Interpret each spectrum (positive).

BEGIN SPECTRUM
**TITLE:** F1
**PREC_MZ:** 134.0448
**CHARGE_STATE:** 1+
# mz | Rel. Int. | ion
57.0337 | 4 | 
69.0335 | 3 | 
70.0651 | 13 | 
74.0235 | 100 | C2H4NO2+ loss of C2H4O2
74.0599 | 3 | 
79.0541 | 15 | 
86.0963 | 5 | 
87.0551 | 7 | 
87.0996 | 9 | 
88.0391 | 67 | C3H6NO2+ loss of CH2O2
91.0541 | 3 | 
93.0698 | 4 | 
98.0599 | 5 | 
102.0912 | 56 | 
105.0698 | 5 | 
107.0489 | 11 | 
107.0854 | 6 | 
116.0340 | 12 | C4H6NO3+ loss of H2O
116.0704 | 12 | 
125.0595 | 3 | 
127.0725 | 6 | 
134.0446 | 6 | precursor
END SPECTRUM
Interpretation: Aspartic acid, NC(CC(=O)O)C(=O)O; C4H7NO4, [M+H]+. No standard was run. Class: Carboxylic acids and derivatives. RT 0.3 min.
Ranked candidates for C4H7NO4 [M+H]+: Aspartic acid, NC(CC(=O)O)C(=O)O: 0.91 | other: 0.09

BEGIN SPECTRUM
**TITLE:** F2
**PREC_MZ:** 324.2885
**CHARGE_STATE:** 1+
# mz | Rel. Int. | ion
62.0602 | 100 | C2H8NO+
67.0543 | 7 | C5H7+
80.9478 | 8 | 
81.0698 | 17 | C6H9+
95.0855 | 11 | C7H11+
104.1068 | 7 | 
112.0505 | 7 | 
142.9479 | 14 | 
192.0877 | 80 | 
202.0595 | 56 | 
202.1071 | 7 | 
209.0327 | 7 | 
212.9716 | 11 | 
224.0672 | 9 | 
225.0639 | 6 | 
225.1209 | 9 | 
226.9509 | 15 | 
239.0432 | 10 | 
244.9976 | 15 | 
276.9952 | 11 | 
301.0598 | 8 | 
324.2889 | 15 | precursor
END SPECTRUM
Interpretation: NAE 18:2, C20H37NO2, [M+H]+; N-acylethanolamine by its class-specific fragments. Double-bond position and branching are not determined. RT 0.3 min.

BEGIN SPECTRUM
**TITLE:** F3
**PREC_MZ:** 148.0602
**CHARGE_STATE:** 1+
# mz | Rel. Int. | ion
56.0497 | 2 | C3H6N+ loss of C2H4O4
84.0443 | 100 | C4H6NO+ loss of CH2O2 + H2O
84.0806 | 12 | 
85.0283 | 2 | C4H5O2+ loss of CH5NO2
85.0475 | 5 | 
102.0548 | 31 | C4H8NO2+ loss of CH2O2
130.0497 | 40 | C5H8NO3+ loss of H2O
130.0861 | 5 | 
131.0535 | 4 | 
148.0601 | 7 | precursor
END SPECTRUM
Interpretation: glutamic acid, C5H9NO4, [M+H]+, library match (level 2). SMILES NC(CCC(=O)O)C(=O)O. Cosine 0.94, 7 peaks. RT 0.3 min.

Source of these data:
Organism or sample type: Alternaria
Instrument: Q Exactive
Sample: time: 3 weeks; method: C18 reverse phase, positive ESI, Q Exactive; extract: ethyl acetate; material: fungal culture extract
Project: Chemical and Genetic Fungal Diversity
